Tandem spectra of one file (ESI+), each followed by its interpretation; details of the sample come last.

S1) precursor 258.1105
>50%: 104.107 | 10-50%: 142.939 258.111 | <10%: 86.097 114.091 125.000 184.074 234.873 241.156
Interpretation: The ion is C8H21NO6P+. Elutes at 0.7 min.

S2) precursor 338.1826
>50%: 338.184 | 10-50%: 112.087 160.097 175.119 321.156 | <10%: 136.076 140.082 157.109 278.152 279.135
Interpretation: Ion C15H24N5O4+, likely [M+H]+ of C15H23N5O4; structure open. Likely class: Carboxylic acids and derivatives. Elutes at 0.9 min.
Chance of each structure for C15H23N5O4 [M+H]+: Arginyltyrosine, N=C(N)NCCCC(N)C(=O)NC(Cc1ccc(O)cc1)C(=O)O: 44% | Kyotorphin, N=C(N)NCCCC(NC(=O)C(N)Cc1ccc(O)cc1)C(=O)O: 25% | not listed: 31%

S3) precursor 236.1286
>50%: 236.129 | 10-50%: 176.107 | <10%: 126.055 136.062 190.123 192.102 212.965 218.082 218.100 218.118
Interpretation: The ion is C13H18NO3+. Elutes at 0.9 min.

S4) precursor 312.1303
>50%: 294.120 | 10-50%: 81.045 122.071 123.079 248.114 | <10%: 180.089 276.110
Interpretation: Level 4: C12H17N5O5 | [M+H]+. Elutes at 0.9 min.

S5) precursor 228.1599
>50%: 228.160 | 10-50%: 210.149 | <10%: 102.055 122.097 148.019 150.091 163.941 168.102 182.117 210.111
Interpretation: The ion is C12H22NO3+. Elutes at 0.9 min.

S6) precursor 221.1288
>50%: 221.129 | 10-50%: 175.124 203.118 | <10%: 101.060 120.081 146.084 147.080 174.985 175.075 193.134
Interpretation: Ion C12H17N2O2+, likely [M+H]+ of C12H16N2O2; structure open. Elutes at 2.4 min.

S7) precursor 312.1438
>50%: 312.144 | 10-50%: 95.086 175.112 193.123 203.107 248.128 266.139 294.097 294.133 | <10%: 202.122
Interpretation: Ion C15H22NO6+, likely [M+H]+ of C15H21NO6; structure open. Elutes at 2.6 min.
Chance of each structure for C15H21NO6 [M+H]+: Domoic acid, CC(=CC=CC(C)C(=O)O)C1CNC(C(=O)O)C1CC(=O)O: 11% | not listed: 89%

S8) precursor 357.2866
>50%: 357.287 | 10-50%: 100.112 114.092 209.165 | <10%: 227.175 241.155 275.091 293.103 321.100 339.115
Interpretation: Ion C18H37N4O3+, likely [M+H]+ of C18H36N4O3; structure open. Elutes at 2.7 min.

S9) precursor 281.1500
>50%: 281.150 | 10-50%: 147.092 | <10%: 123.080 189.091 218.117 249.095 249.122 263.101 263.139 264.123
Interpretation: Fragments: 263.139 C14H19N2O3+, 147.092 C9H11N2+. Ion C14H21N2O4+, likely [M+H]+ of C14H20N2O4; structure open. Elutes at 2.9 min.
Chance of each structure for C14H20N2O4 [M+H]+: Cc1cc2ncn(CC(O)C(O)C(O)CO)c2cc1C (in silico): 19% | not listed: 81%

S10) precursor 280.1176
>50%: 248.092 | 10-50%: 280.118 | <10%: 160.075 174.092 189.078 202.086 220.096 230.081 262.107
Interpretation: Assigned ions: 262.107 C14H16NO4+, 248.092 C13H14NO4+, 202.086 C12H12NO2+. The ion is C14H18NO5+. Elutes at 3.0 min.

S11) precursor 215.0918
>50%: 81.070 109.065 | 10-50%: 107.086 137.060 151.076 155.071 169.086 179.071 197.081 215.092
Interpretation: Fragment formulas: 179.071 C10H11O3+, 155.071 C8H11O3+, 109.065 C7H9O+, 81.070 C6H9+. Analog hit: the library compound | CC=CC(CC(=O)O)CC(=O)O | [M+H]+ | delta +42.0106 | +C2H2O. That gives C10H14O5 ([M+H]+). The link is tentative. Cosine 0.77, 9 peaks. Elutes at 3.0 min.

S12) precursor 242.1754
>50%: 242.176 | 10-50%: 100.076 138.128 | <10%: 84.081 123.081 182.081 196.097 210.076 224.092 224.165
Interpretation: Peaks explained: 138.128 C9H16N+, 100.076 C5H10NO+. Ion C13H24NO3+, likely [M+H]+ of C13H23NO3; structure open. Elutes at 3.2 min.

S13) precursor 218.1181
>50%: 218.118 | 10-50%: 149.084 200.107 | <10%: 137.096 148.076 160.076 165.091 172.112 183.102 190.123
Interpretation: The ion is C13H16NO2+. Elutes at 3.3 min.

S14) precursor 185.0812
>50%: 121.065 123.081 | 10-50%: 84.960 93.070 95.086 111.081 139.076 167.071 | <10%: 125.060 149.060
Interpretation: Ion C9H13O4+, likely [M+H]+ of C9H12O4; structure open. Elutes at 3.4 min.

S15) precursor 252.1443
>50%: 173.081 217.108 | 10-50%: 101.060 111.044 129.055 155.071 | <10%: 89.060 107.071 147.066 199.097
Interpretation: The ion is C10H22NO6+. Elutes at 3.5 min.

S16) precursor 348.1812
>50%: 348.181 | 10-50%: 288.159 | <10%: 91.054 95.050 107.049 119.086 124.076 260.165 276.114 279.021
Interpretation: Ion formula probably C19H26NO5+. Elutes at 3.5 min.

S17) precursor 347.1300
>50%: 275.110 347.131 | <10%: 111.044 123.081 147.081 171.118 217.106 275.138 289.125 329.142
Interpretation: Ion C13H24NaO9+, likely [M+Na]+ of C13H24O9; structure open. Likely class: Carboxylic acids and derivatives. Elutes at 3.6 min.
Chance of each structure for C13H24O9 [M+Na]+: CC(OCCOCCOCCOCCOCC(=O)O)C(=O)O (in silico): 6% | COC(=O)COCCOCCOCCOCCOCC(=O)O: 4% | not listed: 90%

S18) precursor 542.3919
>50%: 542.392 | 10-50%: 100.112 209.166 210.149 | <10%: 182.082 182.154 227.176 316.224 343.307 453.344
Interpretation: Ion C27H52N5O6+, likely [M+H]+ of C27H51N5O6; structure open. Likely class: Carboxylic acids and derivatives. Elutes at 3.7 min.

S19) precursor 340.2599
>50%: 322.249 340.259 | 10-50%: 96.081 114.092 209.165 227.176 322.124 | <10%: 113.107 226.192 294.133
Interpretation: Fragment formulas: 322.249 C18H32N3O2+, 227.176 C12H23N2O2+, 209.165 C12H21N2O+, 114.092 C6H12NO+, 113.107 C6H13N2+, 96.081 C6H10N+. The ion is C18H34N3O3+. Elutes at 3.7 min.

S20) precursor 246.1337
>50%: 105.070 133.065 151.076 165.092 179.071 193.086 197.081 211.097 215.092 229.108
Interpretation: The ion is C11H20NO5+. Elutes at 3.8 min.

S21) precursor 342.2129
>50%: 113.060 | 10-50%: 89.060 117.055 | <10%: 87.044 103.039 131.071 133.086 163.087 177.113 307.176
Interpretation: Fragments: 117.055 C5H9O3+, 113.060 C6H9O2+, 89.060 C4H9O2+, 87.044 C4H7O2+. Ion C14H32NO8+, likely [M+NH4]+ of C14H28O8; structure open. Elutes at 3.8 min.

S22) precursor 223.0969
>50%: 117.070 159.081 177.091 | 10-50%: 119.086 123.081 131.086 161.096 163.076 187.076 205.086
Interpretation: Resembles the [M+H]+ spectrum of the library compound (CC(C(=O)O)=C1CCC2(C)CCC(=O)C(C)C2C1=O, m/z 265.1434); the precursor differs by -C3H6. Likely C12H14O4, observed as [M+H]+. The link is tentative. Elutes at 3.8 min.

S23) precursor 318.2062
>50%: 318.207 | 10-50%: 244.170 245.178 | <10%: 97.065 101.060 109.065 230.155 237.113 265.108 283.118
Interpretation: The ion is C19H28NO3+. Elutes at 4.0 min.

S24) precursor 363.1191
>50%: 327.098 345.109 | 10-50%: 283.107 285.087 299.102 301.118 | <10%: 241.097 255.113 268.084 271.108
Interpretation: Main product ions: 345.109 C17H17N2O6+, 327.098 C17H15N2O5+. Ion C17H19N2O7+, likely [M+H]+ of C17H18N2O7; structure open. Elutes at 4.3 min.

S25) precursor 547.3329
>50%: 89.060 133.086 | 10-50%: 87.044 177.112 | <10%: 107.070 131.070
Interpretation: Fragments: 177.112 C8H17O4+, 133.086 C6H13O3+, 89.060 C4H9O2+, 87.044 C4H7O2+. The ion is C24H51O13+. Likely class: Organooxygen compounds. Elutes at 4.4 min.

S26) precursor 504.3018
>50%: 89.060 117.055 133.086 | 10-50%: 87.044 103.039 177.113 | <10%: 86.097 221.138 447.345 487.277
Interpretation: Ion C21H46NO12+, likely [M+NH4]+ of C21H42O12; structure open. Likely class: Carboxylic acids and derivatives. Elutes at 4.5 min.
Chance of each structure for C21H42O12 [M+NH4]+: O=C(O)CCOCCOCCOCCOCCOCCOCCOCCOCCOCCO: 14% | COC(=O)COCCOCCOCCOCCOCCOCCOCCOCCOCCO: 7% | not listed: 79%

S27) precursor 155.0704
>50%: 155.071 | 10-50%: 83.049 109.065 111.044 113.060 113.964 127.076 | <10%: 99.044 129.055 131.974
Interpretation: The ion is C8H11O3+. May be an in-source fragment. Elutes at 4.6 min.

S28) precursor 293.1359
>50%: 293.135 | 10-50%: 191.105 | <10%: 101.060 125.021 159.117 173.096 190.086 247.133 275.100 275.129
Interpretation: Ion C14H22NaO5+, likely [M+Na]+ of C14H22O5; structure open. Elutes at 4.7 min.

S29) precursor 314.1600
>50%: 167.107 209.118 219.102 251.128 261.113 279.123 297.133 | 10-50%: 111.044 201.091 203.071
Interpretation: The ion is C15H24NO6+. Elutes at 4.7 min.

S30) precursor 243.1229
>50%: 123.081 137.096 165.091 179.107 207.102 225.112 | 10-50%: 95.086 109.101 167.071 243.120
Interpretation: Fragment formulas: 165.091 C10H13O2+, 123.081 C8H11O+. Ion C12H19O5+, likely [M+H]+ of C12H18O5; structure open. Elutes at 4.9 min.

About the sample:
Organism: Pseudo-nitzschia multiseries
Mass spectrometer: Q-Exactive
Sample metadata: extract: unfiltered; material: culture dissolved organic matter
Title: Pseudonitzschia Metabolomes
Tags: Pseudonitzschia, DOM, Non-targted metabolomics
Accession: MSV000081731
